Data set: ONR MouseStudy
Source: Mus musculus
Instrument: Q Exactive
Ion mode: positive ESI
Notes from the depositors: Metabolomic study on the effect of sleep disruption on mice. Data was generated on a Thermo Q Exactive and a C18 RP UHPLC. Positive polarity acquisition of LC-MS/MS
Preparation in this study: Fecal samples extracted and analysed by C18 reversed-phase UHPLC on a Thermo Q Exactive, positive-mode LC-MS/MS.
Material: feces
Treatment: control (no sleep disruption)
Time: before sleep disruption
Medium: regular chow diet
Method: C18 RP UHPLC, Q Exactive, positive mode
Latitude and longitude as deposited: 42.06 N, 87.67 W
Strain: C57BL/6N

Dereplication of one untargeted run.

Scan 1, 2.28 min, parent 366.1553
{70.065, 166}
{72.081, 92}
{84.081, 126}
{86.097, 213}
{123.044, 357} C7H7O2+
{137.046, 149}
{149.060, 768} C9H9O2+
{161.060, 856} C10H9O2+
{177.054, 103} C10H9O3+
{191.070, 157} C11H11O3+
{203.070, 200} C12H11O3+
{221.081, 1000} C12H13O4+
{222.084, 146}
{313.106, 430} C18H17O5+
The ion is C18H24NO7+. Confidence 1.00.

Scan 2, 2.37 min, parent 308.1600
{70.065, 333} C4H8N+
{72.081, 366} C4H10N+
{81.070, 397} C6H9+
{84.081, 1000} C5H10N+
{86.097, 517} C5H12N+
{91.054, 335} C7H7+
{125.096, 292} C8H13O+
{130.086, 350} C6H12NO2+
{148.050, 316} C7H6N3O+
{209.117, 426} C12H17O3+
{211.133, 336} C12H19O3+
{235.132, 304} C14H19O3+
{272.139, 530} C15H18N3O2+
{290.150, 629} C15H20N3O3+
C15H22N3O4+ fits the precursor and fragments; [M+H]+ of C15H21N3O4. Structure not assigned.

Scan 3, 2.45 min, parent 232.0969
{91.054, 45} C7H7+
{103.054, 46} C8H7+
{107.049, 31}
{117.037, 57}
{131.049, 45} C9H7O+
{133.101, 90}
{151.112, 56}
{184.076, 40} C12H10NO+
{186.091, 1000} C12H12NO+
{187.095, 137}
{215.128, 102}
The ion is C13H14NO3+. Confidence 0.99.
Structure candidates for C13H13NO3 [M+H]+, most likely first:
O=C(O)C(Cc1ccccc1)N1CC=CC1=O (in silico), p=0.08
2-(furan-2-ylamino)-3-phenylpropanoic acid, O=C(O)C(Cc1ccccc1)Nc1ccco1, p=0.04
not listed, p=0.88

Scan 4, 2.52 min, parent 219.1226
{67.055, 266} C5H7+
{83.086, 30}
{95.085, 47} C7H11+
{109.101, 671} C8H13+
{110.105, 60}
{119.086, 63} C9H11+
{137.096, 70} C9H13O+
{155.107, 378} C9H15O2+
{156.110, 43}
{173.117, 1000} C9H17O3+
{174.121, 109}
Ion C10H19O5+, likely [M+H]+ of C10H18O5; structure open. Confidence 1.00.
Structure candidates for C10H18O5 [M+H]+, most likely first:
2-Hydroxydecanedioic acid, O=C(O)CCCCCCCC(O)C(=O)O, p=0.44
not listed, p=0.56

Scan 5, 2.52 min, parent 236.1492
{67.055, 87} C5H7+
{84.081, 75}
{93.070, 33}
{95.086, 36}
{109.101, 272} C8H13+
{119.086, 47} C9H11+
{137.096, 42} C9H13O+
{155.107, 391} C9H15O2+
{156.110, 46}
{173.117, 1000} C9H17O3+
{174.121, 123}
{177.127, 33}
{201.112, 91} C10H17O4+
{218.129, 69}
The ion is C10H22NO5+. Confidence 1.00.

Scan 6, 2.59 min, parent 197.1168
{55.055, 151} C4H7+
{67.055, 424} C5H7+
{71.013, 1000} C3H3O2+
{79.054, 189} C6H7+
{81.070, 256} C6H9+
{91.054, 240} C7H7+
{93.070, 152} C7H9+
{97.101, 188} C7H13+
{107.086, 296} C8H11+
{109.101, 300} C8H13+
{125.096, 191} C8H13O+
{127.112, 223} C8H15O+
{133.101, 272}
{153.091, 251} C9H13O2+
The ion is C11H17O3+. Confidence 0.99.

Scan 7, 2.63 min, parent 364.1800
{71.086, 145} C5H11+
{95.085, 132} C7H11+
{99.080, 193} C6H11O+
{123.080, 113} C8H11O+
{126.022, 468} C2H8NO3S+
{175.148, 153} C13H19+
{177.127, 125} C12H17O+
{193.159, 670} C13H21O+
{220.064, 203} C8H14NO4S+
{221.154, 1000} C14H21O2+
{222.157, 165}
{232.064, 135} C9H14NO4S+
{248.095, 139} C10H18NO4S+
{346.168, 148} C16H28NO5S+
Ion C16H30NO6S+, likely [M+H]+ of C16H29NO6S; structure open. Class: Fatty Acyls. Confidence 0.92.
Structure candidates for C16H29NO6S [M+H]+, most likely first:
CCCCCC(=O)CCC(=O)CCCCC(=O)NCCS(=O)(=O)O (in silico), p=0.15
CCCCCC(=O)CCCC(=O)CCCC(=O)NCCS(=O)(=O)O (in silico), p=0.03
not listed, p=0.82

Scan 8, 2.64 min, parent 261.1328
{67.055, 202} C5H7+
{70.065, 185}
{84.081, 221}
{86.097, 219}
{91.054, 183} C7H7+
{133.101, 346}
{151.112, 207} C10H15O+
{161.096, 1000} C11H13O+
{179.107, 396} C11H15O2+
{189.091, 457} C12H13O2+
{197.117, 436} C11H17O3+
{207.102, 243} C12H15O3+
{225.112, 467} C12H17O4+
{243.122, 260} C12H19O5+
Formula only (level 4): C12H20O6, [M+H]+.

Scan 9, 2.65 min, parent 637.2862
{140.070, 389} C7H10NO2+
{148.076, 214} C9H10NO+
{164.071, 591} C9H10NO2+
{166.086, 825} C9H12NO2+
{287.138, 198} C16H19N2O3+
{307.164, 188} C16H23N2O4+
{311.138, 937} C18H19N2O3+
{312.144, 317}
{313.153, 356} C18H21N2O3+
{337.118, 313} C19H17N2O4+
{339.134, 276} C19H19N2O4+
{452.218, 1000} C25H30N3O5+
{453.221, 312}
{478.197, 224} C26H28N3O6+
Ion C33H41N4O9+, likely [M+H]+ of C33H40N4O9; structure open. Confidence 0.91.
Structure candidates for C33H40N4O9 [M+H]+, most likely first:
CC1=C(CCC(=O)O)C(=Cc2[nH]c(CC3NC(=O)C(C(O)CO)=C3C)c(C)c2CCC(=O)O)N=C1C=C1NC(=O)C(C)=C1CCO (in silico), p=0.06
Cc1c(C=O)[nH]c(Cc2[nH]c3c(c2C)C(=O)C(C(=O)O)C3c2[nH]c(CC3NC(=O)C(CO)C3C)c(C)c2CCC(=O)O)c1CCO (in silico), p=0.05
not listed, p=0.89

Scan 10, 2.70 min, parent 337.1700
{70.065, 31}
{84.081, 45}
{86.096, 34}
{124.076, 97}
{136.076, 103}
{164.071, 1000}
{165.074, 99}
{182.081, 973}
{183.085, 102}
Not annotated.

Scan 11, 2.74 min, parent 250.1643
{81.070, 169} C6H9+
{91.054, 158} C7H7+
{93.070, 178} C7H9+
{95.086, 155} C7H11+
{107.049, 203} C7H7O+
{107.085, 158} C8H11+
{109.101, 199} C8H13+
{133.101, 668}
{151.112, 543} C10H15O+
{169.122, 192} C10H17O2+
{179.107, 228} C11H15O2+
{197.117, 267} C11H17O3+
{215.128, 1000} C11H19O4+
{216.132, 157}
Ion C11H24NO5+, likely [M+NH4]+ of C11H20O5; structure open. Confidence 0.99.

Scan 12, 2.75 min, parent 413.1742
{72.045, 101} C3H6NO+
{102.037, 111} C4H8NS+
{107.049, 464} C7H7O+
{131.063, 99} C5H11N2S+
{132.048, 175} C5H10NOS+
{136.076, 309} C8H10NO+
{149.074, 563} C5H13N2OS+
{159.059, 113} C6H11N2OS+
{164.071, 156} C9H10NO2+
{206.081, 1000} C11H12NO3+
{207.084, 113}
{283.111, 953} C13H19N2O3S+
{284.114, 173}
{395.164, 371} C19H27N2O5S+
Ion C19H29N2O6S+, likely [M+H]+ of C19H28N2O6S; structure open. Class: Carboxylic acids and derivatives. Confidence 0.98.
Structure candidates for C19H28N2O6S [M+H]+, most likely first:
CC(C)(CO)C(O)C(=O)NCCC(=O)NCCSC(=O)Cc1ccc(O)cc1 (in silico), p=0.18
not listed, p=0.82

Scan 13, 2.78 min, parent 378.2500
{67.055, 475} C5H7+
{81.070, 894} C6H9+
{86.097, 653}
{93.070, 675} C7H9+
{95.049, 507} C6H7O+
{95.086, 1000} C7H11+
{97.065, 552} C6H9O+
{107.086, 622} C8H11+
{109.065, 660} C7H9O+
{109.101, 521} C8H13+
{120.081, 497}
{121.101, 520}
{125.096, 484} C8H13O+
{289.179, 870} C18H25O3+
The ion is C18H36NO7+. Confidence 0.99.

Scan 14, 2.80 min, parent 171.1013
{55.055, 746} C4H7+
{69.070, 144} C5H9+
{72.045, 235}
{79.054, 168} C6H7+
{81.070, 172} C6H9+
{83.086, 570} C6H11+
{89.071, 395}
{97.101, 1000} C7H13+
{100.112, 553}
{107.086, 226} C8H11+
{125.096, 294} C8H13O+
{130.061, 147}
{142.146, 501}
{148.977, 187}
Ion C9H15O3+, likely [M+H]+ of C9H14O3; structure open. Confidence 0.75.

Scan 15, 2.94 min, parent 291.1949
{67.055, 344} C5H7+
{81.034, 345} C5H5O+
{81.070, 698} C6H9+
{95.086, 335} C7H11+
{99.044, 596}
{109.065, 588} C7H9O+
{119.085, 356} C9H11+
{121.065, 453} C8H9O+
{123.080, 321} C8H11O+
{135.080, 441} C9H11O+
{147.117, 304} C11H15+
{149.096, 334} C10H13O+
{273.184, 473} C18H25O2+
{291.194, 1000} C18H27O3+ precursor
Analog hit: FA 18:3;O2 | [M+H-H2O]+ | delta -2.0157 | -H2. 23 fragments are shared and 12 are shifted. That gives C18H27O3+. Treat the relationship as a lead only.

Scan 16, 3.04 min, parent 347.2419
{69.070, 353} C5H9+
{71.049, 360} C4H7O+
{81.070, 647} C6H9+
{93.070, 388} C7H9+
{95.086, 540} C7H11+
{99.080, 436} C6H11O+
{107.086, 374} C8H11+
{109.065, 491} C7H9O+
{121.101, 363}
{123.080, 706} C8H11O+
{133.101, 420}
{147.117, 376} C11H15+
{275.200, 1000} C18H27O2+
{293.211, 867} C18H29O3+
Ion C18H35O6+, likely [M+H]+ of C18H34O6; structure open. Class: Fatty Acyls. Confidence 0.96.

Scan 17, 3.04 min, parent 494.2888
{70.065, 49} C4H8N+
{84.081, 38}
{86.097, 203} C5H12N+
{104.107, 193} C5H14NO+
{116.071, 62} C5H10NO2+
{120.081, 86} C8H10N+
{125.000, 48} C2H6O4P+
{126.022, 53}
{184.073, 1000} C5H15NO4P+
{185.077, 52}
{215.140, 36}
{476.277, 44} C23H43NO7P+
Ion C23H45NO8P+, likely [M+H]+ of C23H44NO8P; structure open. Class: Glycerophospholipids. Confidence 0.74.

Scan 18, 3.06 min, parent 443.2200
{70.065, 106} C4H8N+
{72.081, 97} C4H10N+
{81.070, 58} C6H9+
{84.081, 82} C5H10N+
{86.096, 82} C5H12N+
{95.086, 60} C7H11+
{116.071, 64} C5H10NO2+
{145.028, 241} C9H5O2+
{177.055, 1000} C10H9O3+
{178.058, 98}
{250.143, 94} C14H20NO3+
{267.170, 336} C14H23N2O3+
{268.174, 69}
{382.257, 63}
The ion is C24H31N2O6+. Class: Cinnamic acids and derivatives. Confidence 0.98.

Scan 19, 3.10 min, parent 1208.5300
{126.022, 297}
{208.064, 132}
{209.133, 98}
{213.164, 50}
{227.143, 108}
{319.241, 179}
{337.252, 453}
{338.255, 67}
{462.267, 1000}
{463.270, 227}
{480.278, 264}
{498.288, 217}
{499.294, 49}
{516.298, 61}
Not annotated.

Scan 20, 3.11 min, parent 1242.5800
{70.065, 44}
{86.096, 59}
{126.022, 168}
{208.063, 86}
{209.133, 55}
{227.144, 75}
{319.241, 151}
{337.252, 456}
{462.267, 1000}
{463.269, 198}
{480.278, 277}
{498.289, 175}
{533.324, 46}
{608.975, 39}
No annotation.

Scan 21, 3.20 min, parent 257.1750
{79.054, 134} C6H7+
{95.085, 115} C7H11+
{97.065, 287} C6H9O+
{99.080, 142} C6H11O+
{113.060, 190} C6H9O2+
{119.085, 114} C9H11+
{125.060, 179} C7H9O2+
{127.112, 128} C8H15O+
{175.148, 147} C13H19+
{193.159, 1000} C13H21O+
{194.162, 152}
{221.154, 682} C14H21O2+
{222.157, 122}
{239.164, 281} C14H23O3+
The ion is C14H25O4+. Confidence 1.00.

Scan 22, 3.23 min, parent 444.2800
{56.050, 208} C3H6N+
{70.066, 161}
{81.070, 271} C6H9+
{84.081, 168}
{86.097, 178} C5H12N+
{93.070, 204} C7H9+
{95.086, 218} C7H11+
{102.055, 460} C4H8NO2+
{104.053, 551} C4H10NS+
{107.085, 137} C8H11+
{109.101, 130} C8H13+
{121.101, 173}
{133.032, 602} C5H9O2S+
{150.058, 1000} C5H12NO2S+
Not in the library, but it fragments like FA 18:3 amide of methionine offset by +34.0055 = +H2O2. 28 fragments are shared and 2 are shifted. Ion C23H42NO5S+, neutral C23H41NO5S. The formula is firmer than the structure.

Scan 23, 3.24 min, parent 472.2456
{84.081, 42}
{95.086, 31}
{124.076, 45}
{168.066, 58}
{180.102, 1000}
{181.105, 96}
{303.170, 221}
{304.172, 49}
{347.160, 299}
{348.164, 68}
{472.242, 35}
Unknown.

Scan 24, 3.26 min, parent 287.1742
{130.065, 37}
{168.081, 51} C12H10N+
{200.144, 40} C14H18N+
{214.159, 55} C15H20N+
{224.143, 35}
{226.159, 48} C16H20N+
{228.138, 120} C15H18NO+
{243.185, 46} C16H23N2+
{270.149, 1000} C17H20NO2+
{271.152, 219}
{287.175, 101} C17H23N2O2+ precursor
Ion C17H23N2O2+, likely [M+H]+ of C17H22N2O2; structure open. Confidence 0.95.

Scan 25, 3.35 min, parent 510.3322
{67.055, 394} C5H7+
{70.065, 408}
{81.070, 644} C6H9+
{86.096, 394}
{95.085, 476} C7H11+
{109.028, 470} C6H5O2+
{109.101, 411} C8H13+
{110.071, 416}
{125.096, 547} C8H13O+
{151.111, 385} C10H15O+
{173.117, 680} C9H17O3+
{189.112, 443} C9H17O4+
{195.138, 385} C12H19O2+
{277.216, 1000} C18H29O2+
The ion is C24H48NO10+. Confidence 0.90.

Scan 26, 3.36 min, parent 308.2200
{67.055, 16} C5H7+
{69.070, 14} C5H9+
{81.070, 30} C6H9+
{93.070, 19} C7H9+
{95.085, 22} C7H11+
{107.085, 16} C8H11+
{109.065, 14} C7H9O+
{109.101, 15} C8H13+
{119.085, 14} C9H11+
{262.216, 18} C17H28NO+
{273.184, 18} C18H25O2+
{290.211, 243} C18H28NO2+
{291.214, 39}
{308.221, 1000} C18H30NO3+ precursor
The ion is C18H30NO3+. Confidence 0.99.

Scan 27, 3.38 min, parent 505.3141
{86.096, 1000} C5H12N+
{95.085, 531} C7H11+
{107.085, 535}
{119.085, 688}
{120.081, 854}
{121.101, 468}
{145.101, 571}
{159.092, 543}
{159.117, 736}
{171.117, 527}
{173.132, 729} C13H17+
{185.132, 626}
{187.148, 797}
{199.148, 717}
Level 4: C28H39F3N4O | [M+H]+.

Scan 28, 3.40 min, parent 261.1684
{81.070, 122} C6H9+
{91.054, 102} C7H7+
{119.086, 135} C9H11+
{133.101, 141}
{147.117, 886} C11H15+
{148.120, 108}
{157.101, 186} C12H13+
{165.127, 257} C11H17O+
{175.112, 462} C12H15O+
{193.122, 1000} C12H17O2+
{194.126, 141}
{211.133, 152} C12H19O3+
{225.148, 428} C13H21O3+
{229.143, 182} C12H21O4+
Ion C13H25O5+, likely [M+H]+ of C13H24O5; structure open. Confidence 0.98.
Structure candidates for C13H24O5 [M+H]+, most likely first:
COC(=O)CCCCCCCCC(O)CC(=O)O (in silico), p=0.08
3-methoxydodecanedioic acid, COC(CCCCCCCCC(=O)O)CC(=O)O, p=0.04
not listed, p=0.88

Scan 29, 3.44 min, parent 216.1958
{55.055, 204} C4H7+
{69.070, 305} C5H9+
{81.070, 387} C6H9+
{83.086, 628} C6H11+
{95.086, 271} C7H11+
{97.065, 220} C6H9O+
{97.101, 459} C7H13+
{107.085, 353} C8H11+
{111.080, 184} C7H11O+
{121.101, 276}
{125.096, 176}
{163.148, 1000} C12H19+
{181.159, 551} C12H21O+
{198.185, 248} C12H24NO+
The ion is C12H26NO2+. Confidence 1.00.

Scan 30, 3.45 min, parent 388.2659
{67.055, 416} C5H7+
{81.070, 589} C6H9+
{93.070, 458} C7H9+
{95.086, 1000} C7H11+
{107.086, 653} C8H11+
{109.101, 469} C8H13+
{119.085, 390} C9H11+
{121.101, 543}
{125.096, 353} C8H13O+
{133.101, 426}
{135.080, 363} C9H11O+
{145.101, 371} C11H13+
{149.096, 339} C10H13O+
{353.247, 333}
The ion is C20H38NO6+. Confidence 0.97.

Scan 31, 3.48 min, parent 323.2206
{67.055, 454} C5H7+
{79.054, 355} C6H7+
{81.070, 894} C6H9+
{93.070, 600} C7H9+
{95.049, 1000} C6H7O+
{95.086, 396} C7H11+
{99.080, 462} C6H11O+
{107.086, 485} C8H11+
{109.065, 574} C7H9O+
{123.080, 442} C8H11O+
{125.096, 388} C8H13O+
{273.185, 461}
{291.195, 698}
{323.223, 442} C19H31O4+ precursor
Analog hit: FA 18:3;O2 | [M+H-H2O]+ | delta +30.0106 | +CH2O. (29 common, 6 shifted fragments) That gives C19H31O4+. Treat the relationship as a lead only.

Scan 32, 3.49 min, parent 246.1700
{81.070, 79} C6H9+
{105.070, 52} C8H9+
{119.086, 42} C9H11+
{121.101, 50}
{123.117, 59} C9H15+
{124.087, 193}
{135.080, 44} C9H11O+
{147.117, 313} C11H15+
{148.120, 49}
{157.101, 50} C12H13+
{165.127, 177} C11H17O+
{175.112, 70} C12H15O+
{229.143, 1000} C12H21O4+
{230.147, 167}
The ion is C12H24NO4+. Confidence 1.00.

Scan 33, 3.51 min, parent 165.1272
{81.070, 101} C6H9+
{83.061, 76}
{91.054, 45} C7H7+
{93.070, 53} C7H9+
{97.065, 42} C6H9O+
{105.070, 78} C8H9+
{107.086, 52} C8H11+
{119.086, 79} C9H11+
{121.101, 92}
{124.087, 1000}
{125.071, 84}
{147.117, 196} C11H15+
{148.087, 63}
{165.128, 299} C11H17O+ precursor
The ion is C11H17O+. May be an in-source fragment. Confidence 1.00. Co-elutes with 32, which gives this ion as a fragment: possibly formed in the source.
